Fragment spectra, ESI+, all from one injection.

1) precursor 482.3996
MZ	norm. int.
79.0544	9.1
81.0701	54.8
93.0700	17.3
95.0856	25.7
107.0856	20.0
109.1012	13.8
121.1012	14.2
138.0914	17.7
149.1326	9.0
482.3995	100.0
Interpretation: C32H52NO2+; most likely C32H51NO2 as [M+H]+. No structure assigned. It comes off at 1345 s.
Peak formulas, by exact mass: 79.0544 C6H7+; 81.0701 C6H9+; 93.0700 C7H9+; 95.0856 C7H11+; 107.0856 C8H11+; 109.1012 C8H13+; 121.1012 C9H13+; 138.0914 C8H12NO+; 149.1326 C11H17+; 482.3995 precursor

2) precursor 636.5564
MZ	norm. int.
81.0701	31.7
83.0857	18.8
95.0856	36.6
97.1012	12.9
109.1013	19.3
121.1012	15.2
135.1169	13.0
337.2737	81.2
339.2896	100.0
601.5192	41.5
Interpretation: Head-group and chain ions give diacylglycerol: DG 18:1_18:2, C39H70O5, [M+NH4]+. It comes off at 1349 s.
Peak formulas, by exact mass: 81.0701 C6H9+; 83.0857 C6H11+; 95.0856 C7H11+; 97.1012 C7H13+; 109.1013 C8H13+; 121.1012 C9H13+; 135.1169 C10H15+; 337.2737 C21H37O3+; 339.2896 C21H39O3+; 601.5192 C39H69O4+

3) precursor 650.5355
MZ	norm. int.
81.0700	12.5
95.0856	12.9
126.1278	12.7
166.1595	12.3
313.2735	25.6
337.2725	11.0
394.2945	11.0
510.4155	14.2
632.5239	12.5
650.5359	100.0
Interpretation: Ion formula probably C39H72NO6+. It comes off at 1349 s.
Peak formulas, by exact mass: 81.0700 C6H9+; 95.0856 C7H11+; 126.1278 C8H16N+; 166.1595 C11H20N+; 313.2735 C19H37O3+; 337.2725 C21H37O3+; 394.2945 C23H40NO4+; 510.4155 C30H56NO5+; 632.5239 C39H70NO5+; 650.5359 precursor

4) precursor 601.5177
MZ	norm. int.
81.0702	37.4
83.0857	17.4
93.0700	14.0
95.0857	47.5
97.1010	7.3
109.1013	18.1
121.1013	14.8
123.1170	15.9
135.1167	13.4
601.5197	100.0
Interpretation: C39H69O4+; most likely C39H70O5 as [M+H-H2O]+. No structure assigned. It comes off at 1350 s.
Peak formulas, by exact mass: 81.0702 C6H9+; 83.0857 C6H11+; 93.0700 C7H9+; 95.0857 C7H11+; 97.1010 C7H13+; 109.1013 C8H13+; 121.1013 C9H13+; 123.1170 C9H15+; 135.1167 C10H15+; 601.5197 precursor

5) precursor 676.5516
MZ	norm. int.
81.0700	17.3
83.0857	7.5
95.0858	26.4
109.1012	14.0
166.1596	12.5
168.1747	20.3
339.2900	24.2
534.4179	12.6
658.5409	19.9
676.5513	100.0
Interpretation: Ion formula C41H74NO6+; adduct and structure open. It comes off at 1352 s.
Peak formulas, by exact mass: 81.0700 C6H9+; 83.0857 C6H11+; 95.0858 C7H11+; 109.1012 C8H13+; 166.1596 C11H20N+; 168.1747 C11H22N+; 339.2900 C21H39O3+; 534.4179 C32H56NO5+; 658.5409 C41H72NO5+; 676.5513 precursor

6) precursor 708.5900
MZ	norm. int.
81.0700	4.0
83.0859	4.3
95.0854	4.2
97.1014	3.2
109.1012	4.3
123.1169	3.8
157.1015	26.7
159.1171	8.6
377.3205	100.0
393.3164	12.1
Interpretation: C46H78NO4+; most likely C46H74O4 as [M+NH4]+. No structure assigned. It comes off at 1373 s.
Possible structures for C46H74O4 [M+NH4]+ (probability): CCCCCC=CCC=CCCCCCCCC(=O)OC1CCC2(C)C3CCC4(C)C(C(C)C=CC(C)C(C)C)CCC4C34C=CC2(C1)OO4 24%; Erinarol C, CCC=CCC=CCC=CCCCCCCCC(=O)OC1C=C2C3CCC(C(C)C=CC(C)C(C)C)C3(C)CCC2C2(C)CCC(O)CC12O 4%; other 72%
Peak formulas, by exact mass: 81.0700 C6H9+; 83.0859 C6H11+; 95.0854 C7H11+; 109.1012 C8H13+; 157.1015 C12H13+; 159.1171 C12H15+; 377.3205 C28H41+; 393.3164 C28H41O+

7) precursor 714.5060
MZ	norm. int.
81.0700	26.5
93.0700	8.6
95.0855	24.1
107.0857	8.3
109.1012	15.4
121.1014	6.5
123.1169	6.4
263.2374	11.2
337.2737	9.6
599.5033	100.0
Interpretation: Ion formula C39H73NO8P+; adduct and structure open. It comes off at 1374 s.
Peak formulas, by exact mass: 81.0700 C6H9+; 93.0700 C7H9+; 95.0855 C7H11+; 107.0857 C8H11+; 109.1012 C8H13+; 121.1014 C9H13+; 123.1169 C9H15+; 263.2374 C18H31O+; 337.2737 C21H37O3+

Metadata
Organism: Fusarium culmorum
Mass spectrometer: Q-Exactive
Preparation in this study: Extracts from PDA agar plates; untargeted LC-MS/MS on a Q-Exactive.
Medium: PDA agar
Treatment: monoculture
Study: Fusarium - Serratia Interaction
Keywords: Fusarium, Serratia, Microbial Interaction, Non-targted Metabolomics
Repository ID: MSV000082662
